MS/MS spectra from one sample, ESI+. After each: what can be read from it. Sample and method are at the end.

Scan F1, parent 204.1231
* 55.9352[0.086]
* 60.0452[0.075]
* 81.0705[0.420] [C6H9+]
* 86.0065[0.057]
* 95.0861[0.078] [C7H11+]
* 99.0809[0.188] [C6H11O+]
* 100.0220[0.107]
* 105.9352[0.065]
* 109.0652[0.385] [C7H9O+ loss of C2H9NO3]
* 114.0375[0.061]
* 123.0808[0.144] [C8H11O+ loss of CH7NO3]
* 127.0756[0.246] [C7H11O2+ loss of C2H7NO2]
* 128.9510[0.270]
* 132.0117[0.063]
* 135.9454[0.068]
* 141.0911[1.000] [C8H13O2+ loss of CH5NO2]
* 142.0323[0.122]
* 142.0943[0.095]
* 146.0270[0.194]
* 146.9614[0.112]
* 151.0756[0.130] [C9H11O2+ loss of 2 H2O + NH3]
* 163.9402[0.323]
* 169.0860[0.889] [C9H13O3+ loss of H2O + NH3]
* 170.0895[0.089]
* 176.9718[0.102]
* 181.9508[0.087]
* 187.0966[0.345] [C9H15O4+ loss of NH3]
* 204.1232[0.065] [precursor]
ID: Ion C9H18NO4+, likely [M+NH4]+ of C9H14O4; structure open. Retention time: 0.9 min.
Candidates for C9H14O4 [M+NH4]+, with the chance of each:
  40% 1,1-Cyclopentanediacetic acid, O=C(O)CC1(CC(=O)O)CCCC1
  4% 3-(2,2-dimethyl-5-oxooxolan-3-yl)propanoic acid, CC1(C)OC(=O)CC1CCC(=O)O
  56% other

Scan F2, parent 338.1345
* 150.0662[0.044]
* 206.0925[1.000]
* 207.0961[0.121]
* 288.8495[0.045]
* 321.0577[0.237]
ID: Not annotated. Retention time: 0.9 min.

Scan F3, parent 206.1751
* 53.0395[0.045] [C4H5+]
* 71.0499[0.089] [C4H7O+]
* 73.9024[0.059]
* 84.9603[0.152]
* 85.0653[0.056] [C5H9O+]
* 86.0970[0.053]
* 90.9483[0.087]
* 97.1017[0.163] [C7H13+]
* 99.8861[0.053]
* 100.0220[0.063]
* 107.0858[0.287] [C8H11+ loss of C2H13NO3]
* 109.0289[0.146]
* 116.0531[0.125]
* 125.0963[0.354] [C8H13O+ loss of C2H11NO2]
* 126.0994[0.078]
* 132.0116[0.075]
* 142.0319[0.080]
* 143.1068[1.000] [C8H15O2+ loss of C2H9NO]
* 144.1099[0.066]
* 146.0270[0.081]
* 146.9817[0.117]
* 156.9750[0.089]
* 158.8602[0.056]
* 183.9235[0.087]
* 184.9695[0.335]
* 201.9331[0.088]
* 202.9800[0.092]
ID: Ion C10H24NO3+, likely [M+NH4]+ of C10H20O3; structure open. Retention time: 0.9 min.

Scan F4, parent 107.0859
* 65.0394[0.055] [C5H5+ loss of C3H6]
* 67.0549[0.081] [C5H7+ loss of C3H4]
* 72.9379[0.058]
* 79.0549[0.920] [C6H7+ loss of C2H4]
* 80.0582[0.063]
* 81.0341[0.046]
* 86.0070[0.188]
* 91.0548[1.000] [C7H7+ loss of CH4]
* 92.0581[0.101]
* 95.0497[0.047]
* 97.0081[0.063]
* 105.0703[0.412]
* 107.0859[0.808] [precursor]
ID: Ion formula C8H11+; adduct and structure open. Retention time: 0.9 min.
Candidates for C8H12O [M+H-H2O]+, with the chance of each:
  7% 2,5-dimethylcyclohexa-2,4-dien-1-ol, CC1=CC=C(C)C(O)C1
  6% 1,5-dimethylcyclohexa-2,4-dien-1-ol, CC1=CC=CC(C)(O)C1
  5% 1,4-dimethylcyclohexa-2,4-dien-1-ol, CC1=CCC(C)(O)C=C1
  82% other

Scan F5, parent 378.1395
* 85.0290[0.119] [C4H5O2+]
* 95.0497[0.070] [C6H7O+]
* 123.0443[0.127] [C7H7O2+]
* 140.0468[0.524] [C7H8O3+•]
* 141.0500[0.045]
* 155.0703[0.720] [C8H11O3+]
* 156.0737[0.067]
* 180.0868[0.054] [C6H14NO5+]
* 181.0495[0.084] [C9H9O4+]
* 199.0602[1.000] [C9H11O5+]
* 200.0635[0.121]
ID: [M+NH4]+ of C15H20O10: Glucosyringic acid, COc1cc(C(=O)O)cc(OC)c1OC1OC(CO)C(O)C(O)C1O, or an isomer much like it. Retention time: 1.0 min.
Candidates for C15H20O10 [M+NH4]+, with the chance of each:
  40% Glucosyringic acid, COc1cc(C(=O)O)cc(OC)c1OC1OC(CO)C(O)C(O)C1O
  12% Benzoic acid + 1O, 2MeO, O-Hex, COc1cc(C(=O)OC2OC(CO)C(O)C(O)C2O)cc(OC)c1O
  48% other

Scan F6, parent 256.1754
* 89.0602[1.000] [C4H9O2+ from *CCOCCO]
* 90.0637[0.052]
* 133.0860[0.589] [C6H13O3+ from *CCOCCOCCO]
* 134.0892[0.045]
* 151.0966[0.053] [C6H15O4+ from *OCCOCCOCCO]
* 177.1120[0.080] [C8H17O4+ from *CCOCCOCCOCCO]
* 195.1227[0.040] [C8H19O5+ from *OCCOCCOCCOCCO]
* 239.1488[0.634] [C10H23O6+ loss of NH3]
* 240.1521[0.089]
ID: pentaethylene glycol, OCCOCCOCCOCCOCCO; C10H22O6, [M+NH4]+. No standard was run. Retention time: 1.0 min.
Candidates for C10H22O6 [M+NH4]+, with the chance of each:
  91% pentaethylene glycol, OCCOCCOCCOCCOCCO
  9% other

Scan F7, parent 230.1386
* 85.0290[0.042] [C4H5O2+]
* 85.0655[0.057] [C5H9O+]
* 86.0971[0.084]
* 90.9483[0.042]
* 91.0549[0.142] [C7H7+]
* 93.0704[1.000] [C7H9+]
* 95.0499[0.067] [C6H7O+]
* 95.0862[0.059] [C7H11+]
* 97.0654[0.100] [C6H9O+]
* 109.0652[0.047] [C7H9O+]
* 111.0809[0.294] [C7H11O+]
* 113.9641[0.226]
* 116.0710[0.212]
* 116.9638[0.072]
* 122.0274[0.117]
* 125.0423[0.114]
* 128.9512[0.063]
* 131.9747[0.086]
* 133.1015[0.093] [C10H13+ loss of CH7NO4]
* 139.0755[0.044] [C8H11O2+ loss of C3H9NO2]
* 167.1070[0.081] [C10H15O2+ loss of CH5NO2]
* 167.9745[0.044]
* 169.0862[0.051] [C9H13O3+ loss of C2H7NO]
* 175.1122[0.061]
* 193.9309[0.042]
* 206.8910[0.056]
* 208.9553[0.046]
* 214.0899[0.266]
ID: Ion formula C11H20NO4+; adduct and structure open. Retention time: 1.1 min.

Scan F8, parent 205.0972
* 118.0654[0.080] [C8H8N+ loss of C3H5NO2]
* 132.0809[0.045] [C9H10N+ loss of C2H3NO2]
* 144.0809[0.126] [C10H10N+ loss of CH3NO2]
* 146.0601[0.811] [C9H8NO+ loss of C2H5NO]
* 147.0634[0.090]
* 159.0917[0.088] [C10H11N2+ loss of CH2O2]
* 170.0601[0.041] [C11H8NO+ loss of H2O + NH3]
* 188.0707[1.000] [C11H10NO2+ loss of NH3]
* 189.0740[0.144]
ID: Tryptophan, C11H12N2O2, [M+H]+, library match (level 2). SMILES NC(Cc1c[nH]c2ccccc12)C(=O)O The isomer O=C(O)CNCc1c[nH]c2ccccc12 fits about as well. Retention time: 1.1 min.

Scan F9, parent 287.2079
* 60.0564[0.260]
* 70.0658[0.240] [C4H8N+]
* 72.0815[0.114] [C4H10N+]
* 97.0766[0.027] [C5H9N2+]
* 112.0872[0.075] [C5H10N3+]
* 114.1030[0.140] [C5H12N3+]
* 116.0709[0.062] [C5H10NO2+]
* 130.0977[0.206] [C5H12N3O+]
* 158.0927[0.090] [C6H12N3O2+]
* 182.1541[0.547] [C11H20NO+]
* 183.1574[0.070]
* 184.1697[0.249] [C11H22NO+]
* 185.1729[0.032]
* 208.1812[0.037] [C12H22N3+ loss of CH5NO3]
* 208.8830[0.122]
* 226.1918[0.043] [C12H24N3O+ loss of CH3NO2]
* 226.8938[0.091]
* 228.1595[0.181] [C12H22NO3+ loss of CH5N3]
* 229.1631[0.027]
* 236.8781[0.064]
* 237.9082[0.030]
* 243.2179[0.049] [C12H27N4O+ loss of CO2]
* 252.1709[0.056] [C13H22N3O2+ loss of H2O + NH3]
* 253.1549[0.027]
* 264.8732[0.131]
* 265.8934[0.032]
* 270.1810[0.092] [C13H24N3O3+ loss of NH3]
* 287.2078[1.000] [precursor]
ID: Ion C13H27N4O3+, likely [M+H]+ of C13H26N4O3; structure open. Retention time: 1.1 min.

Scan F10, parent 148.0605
* 56.0503[0.056] [C3H6N+ loss of C2H4O4]
* 84.0450[1.000] [C4H6NO+ loss of CH2O2 + H2O]
* 85.0483[0.044]
* 89.9404[0.052]
* 102.0554[0.295] [C4H8NO2+ loss of CH2O2]
* 107.9508[0.090]
* 125.9612[0.056]
* 130.0500[0.294] [C5H8NO3+ loss of H2O]
* 130.9666[0.169]
* 148.0604[0.076] [precursor]
ID: [M+H]+ of glutamic acid (C5H9NO4); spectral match. NC(CCC(=O)O)C(=O)O Isomers are not excluded. Retention time: 1.2 min.

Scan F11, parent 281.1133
* 88.0399[0.330] [C3H6NO2+]
* 91.0547[0.066] [C7H7+ benzyl/tropylium]
* 120.0810[1.000] [C8H10N+ phenylalanine immonium]
* 121.0844[0.092]
* 130.0654[0.057] [C9H8N+]
* 131.0494[0.071] [C9H7O+]
* 166.0863[0.766] [C9H12NO2+]
* 167.0897[0.082]
* 172.0757[0.049] [C11H10NO+]
* 175.0867[0.246] [C10H11N2O+]
* 200.0707[0.341] [C12H10NO2+ loss of CH7NO3]
* 201.0739[0.050]
* 217.0971[0.053] [C12H13N2O2+ loss of CH2O2 + H2O]
* 221.0922[0.109] [C11H13N2O3+ from *C(N)C(O)=NC(Cc1ccccc1)C(=O)O]
* 235.1078[0.245] [C12H15N2O3+ loss of CH2O2]
* 246.0759[0.153] [C13H12NO4+ loss of H2O + NH3]
* 263.1022[0.040]
* 281.1135[0.089] [precursor]
ID: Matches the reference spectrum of Asp-Phe. Formula C13H16N2O5, ion [M+H]+, structure NC(CC(=O)O)C(O)=NC(Cc1ccccc1)C(=O)O. No standard was run, so an isomer is possible. Retention time: 1.2 min.

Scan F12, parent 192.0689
* 56.0503[0.378] [C3H6N+]
* 61.0114[0.175] [C2H5S+]
* 98.0605[0.666] [C5H8NO+ loss of C2H6O2S]
* 99.0639[0.042]
* 102.0554[0.078] [C4H8NO2+ loss of C3H6OS]
* 104.0532[0.993] [C4H10NS+ loss of C3H4O3]
* 105.0565[0.050]
* 133.0319[0.356] [C5H9O2S+ loss of C2H5NO]
* 144.0656[1.000] [C6H10NO3+ loss of CH4S]
* 145.0688[0.072]
* 146.0634[0.155] [C6H12NOS+ loss of CH2O2]
* 150.0584[0.509] [C5H12NO2S+ loss of C2H2O]
* 151.0618[0.040]
* 188.9246[0.049]
ID: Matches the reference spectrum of N-acetyl-dl-methionine. Formula C7H13NO3S, ion [M+H]+, structure CC(=O)NC(CCSC)C(=O)O. Alternative with the same formula: CCCC(=O)NC(CS)C(=O)O. Retention time: 1.2 min.

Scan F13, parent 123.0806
* 55.0186[0.042] [C3H3O+ loss of C5H8]
* 55.9352[0.175]
* 56.9656[0.114]
* 64.9281[0.067]
* 67.0550[0.239] [C5H7+ loss of C3H4O]
* 68.0502[0.056]
* 70.0134[0.250]
* 78.9978[0.053]
* 79.0185[0.833] [C5H3O+ loss of C3H8]
* 79.0549[0.265] [C6H7+ loss of C2H4O]
* 80.0501[0.170]
* 81.0705[0.220] [C6H9+ loss of C2H2O]
* 82.0144[0.069]
* 82.0657[0.064]
* 84.0448[0.046]
* 88.0237[0.365]
* 91.8876[0.052]
* 93.0703[0.065] [C7H9+ loss of CH2O]
* 95.0496[0.326] [C6H7O+ loss of C2H4]
* 95.0860[0.442] [C7H11+ loss of CO]
* 96.0448[0.194]
* 97.0081[0.098]
* 97.0651[0.062] [C6H9O+ loss of C2H2]
* 100.0248[0.288]
* 105.0704[0.080] [C8H9+ loss of H2O]
* 107.0609[0.060]
* 107.0861[0.044]
* 123.0807[1.000] [precursor]
ID: Ion C8H11O+, likely [M+H]+ of C8H10O; structure open. Retention time: 1.2 min.

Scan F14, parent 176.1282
* 55.9352[0.142]
* 70.0294[0.058]
* 70.9586[0.043]
* 74.0243[0.175]
* 81.0705[0.044] [C6H9+ loss of C2H9NO3]
* 88.0398[0.686]
* 88.9690[0.145]
* 90.9482[0.070]
* 97.0653[0.690] [C6H9O+ loss of C2H9NO2]
* 98.0686[0.055]
* 106.9923[0.072]
* 107.9508[0.093]
* 116.0345[0.245]
* 123.0807[0.042] [C8H11O+ loss of 2 H2O + NH3]
* 125.0027[0.077]
* 125.9612[0.069]
* 128.9509[0.636]
* 130.0500[0.084]
* 131.9743[0.087]
* 134.0449[0.687]
* 135.9454[0.259]
* 141.0910[1.000] [C8H13O2+ loss of H2O + NH3]
* 142.0944[0.121]
* 146.9613[0.274]
* 153.9559[0.088]
* 158.0449[0.059]
* 158.9614[0.075]
* 159.1017[0.050] [C8H15O3+ loss of NH3]
ID: Ion formula C8H18NO3+; adduct and structure open. Retention time: 1.2 min.

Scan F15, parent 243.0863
* 61.0292[0.074] [C2H5O2+]
* 95.0497[0.071] [C6H7O+]
* 98.9846[0.148]
* 99.0446[0.042] [C5H7O2+]
* 109.0288[0.136] [C6H5O2+]
* 109.0652[0.040] [C7H9O+]
* 123.0442[0.133] [C7H7O2+]
* 127.0393[0.073] [C6H7O3+]
* 133.0283[0.097] [C8H5O2+]
* 135.0441[0.049] [C8H7O2+]
* 137.0599[0.144] [C8H9O2+]
* 140.0468[0.607] [C7H8O3+•]
* 155.0703[1.000] [C8H11O3+ loss of C3H4O3]
* 156.0739[0.087]
* 165.0547[0.237] [C9H9O3+ loss of C2H6O3]
* 179.0703[0.098] [C10H11O3+ loss of CH2O2 + H2O]
* 180.0416[0.099]
* 181.0496[0.625] [C9H9O4+ loss of C2H6O2]
* 182.0531[0.066]
* 193.0497[0.315] [C10H9O4+ loss of CH6O2]
* 195.0652[0.137] [C10H11O4+ loss of CH4O2]
* 197.0811[0.075] [C10H13O4+ loss of CH2O2]
* 207.0652[0.273] [C11H11O4+ loss of 2 H2O]
* 208.0686[0.043]
* 225.0758[0.187] [C11H13O5+ loss of H2O]
* 243.0860[0.112] [precursor]
ID: Ion C11H15O6+, likely [M+H]+ of C11H14O6; structure open. Retention time: 1.3 min.
Candidates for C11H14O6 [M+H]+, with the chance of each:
  48% 2,3-dihydroxy-1-(4-hydroxy-3,5-dimethoxyphenyl)propan-1-one, COc1cc(C(=O)C(O)CO)cc(OC)c1O
  4% methyl 2-hydroxy-2-(4-hydroxy-3,5-dimethoxyphenyl)acetate, COC(=O)C(O)c1cc(OC)c(O)c(OC)c1
  48% other

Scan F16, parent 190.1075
* 81.0705[0.104] [C6H9+]
* 105.9635[0.089]
* 109.0652[0.189] [C7H9O+ loss of CH7NO3]
* 111.0444[0.076] [C6H7O2+ loss of C2H9NO2]
* 127.0756[0.149] [C7H11O2+ loss of CH5NO2]
* 128.0195[0.043]
* 130.0500[0.109]
* 137.0598[1.000] [C8H9O2+ loss of 2 H2O + NH3]
* 138.0631[0.084]
* 148.9770[0.084]
* 155.0703[0.437] [C8H11O3+ loss of H2O + NH3]
* 166.9877[0.060]
* 173.0810[0.692] [C8H13O4+ loss of NH3]
* 174.0843[0.078]
ID: Ion formula C8H16NO4+; adduct and structure open. Retention time: 1.5 min.

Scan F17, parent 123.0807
* 55.9352[0.046]
* 56.9656[0.171]
* 67.0550[0.055] [C5H7+ loss of C3H4O]
* 70.0133[0.272]
* 79.0185[1.000] [C5H3O+ loss of C3H8]
* 79.0548[0.068] [C6H7+ loss of C2H4O]
* 80.0501[0.070]
* 81.0149[0.066]
* 88.0237[0.527]
* 95.0497[0.079] [C6H7O+ loss of C2H4]
* 95.0860[0.084] [C7H11+ loss of CO]
* 96.0449[0.069]
* 100.0248[0.092]
* 123.0806[0.309] [precursor]
ID: Ion C8H11O+, likely [M+H]+ of C8H10O; structure open. Retention time: 1.8 min.

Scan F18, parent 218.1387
* 99.0445[0.290] [C5H7O2+]
* 123.0806[0.086] [C8H11O+ loss of C2H9NO3]
* 125.0599[0.040] [C7H9O2+ loss of C3H11NO2]
* 127.0755[0.068] [C7H11O2+ loss of C3H9NO2]
* 137.0961[0.082] [C9H13O+ loss of CH7NO3]
* 141.0910[0.043] [C8H13O2+ loss of C2H7NO2]
* 155.1066[0.119] [C9H15O2+ loss of CH5NO2]
* 165.0910[0.286] [C10H13O2+ loss of 2 H2O + NH3]
* 183.1016[1.000] [C10H15O3+ loss of H2O + NH3]
* 184.1049[0.137]
ID: Ion C10H20NO4+, likely [M+NH4]+ of C10H16O4; structure open. Retention time: 1.8 min.
Candidates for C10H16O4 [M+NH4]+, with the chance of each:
  18% 6,9-dioxo-decanoic acid, CC(=O)CCC(=O)CCCCC(=O)O
  82% other

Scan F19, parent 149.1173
* 59.0499[0.549] [C3H7O+ loss of C4H10O2]
* 73.0655[1.000] [C4H9O+ loss of C3H8O2]
* 74.0688[0.048]
* 84.0450[0.103]
* 85.0482[0.041]
* 89.9404[0.096]
* 100.0248[0.112]
* 107.9508[0.171]
* 122.0194[0.042]
* 125.9612[0.095]
* 128.0194[0.249]
* 130.9665[0.277]
ID: Ion C7H17O3+, likely [M+H]+ of C7H16O3; structure open. Retention time: 1.8 min.

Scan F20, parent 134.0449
* 55.9352[0.130]
* 72.9378[0.073]
* 74.0243[1.000] [C2H4NO2+ loss of C2H4O2]
* 74.9382[0.047]
* 88.0398[0.754] [C3H6NO2+ loss of CH2O2]
* 90.9482[0.131]
* 92.9008[0.043]
* 97.0081[0.146]
* 106.9923[0.081]
* 107.9507[0.042]
* 115.9644[0.062]
* 116.0346[0.094] [C4H6NO3+ loss of H2O]
* 125.0027[0.109]
* 134.0446[0.066] [precursor]
ID: Aspartic acid, NC(CC(=O)O)C(=O)O; C4H7NO4, [M+H]+. No standard was run. Class: Carboxylic acids and derivatives. Retention time: 1.8 min.
Candidates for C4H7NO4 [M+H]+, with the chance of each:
  96% Aspartic acid, NC(CC(=O)O)C(=O)O
  4% other

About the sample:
Source: Homo sapiens
MS platform: Q Exactive
Study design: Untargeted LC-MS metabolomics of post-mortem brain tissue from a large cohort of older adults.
Material: brain tissue
Data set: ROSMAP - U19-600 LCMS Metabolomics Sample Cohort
Tags: brain
